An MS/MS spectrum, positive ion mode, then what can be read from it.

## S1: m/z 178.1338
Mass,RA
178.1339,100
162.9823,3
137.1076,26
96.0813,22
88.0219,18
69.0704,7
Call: Fragment formulas: 137.1076 C8H13N2+, 96.0813 C6H10N+, 69.0704 C5H9+. Ion formula C10H16N3+; adduct and structure open. (p = 0.99). Observed at 0.3 min.

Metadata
Source: Synechococcus elongatus PCC 7942
Instrument: Q Exactive HF
Extract: solid phase extraction
Setting: shaking flask culture
Material: culture supernatant
Study: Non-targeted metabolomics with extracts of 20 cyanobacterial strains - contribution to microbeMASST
Tags: Cyanobacteria, Non-targeted metabolomics
Accession: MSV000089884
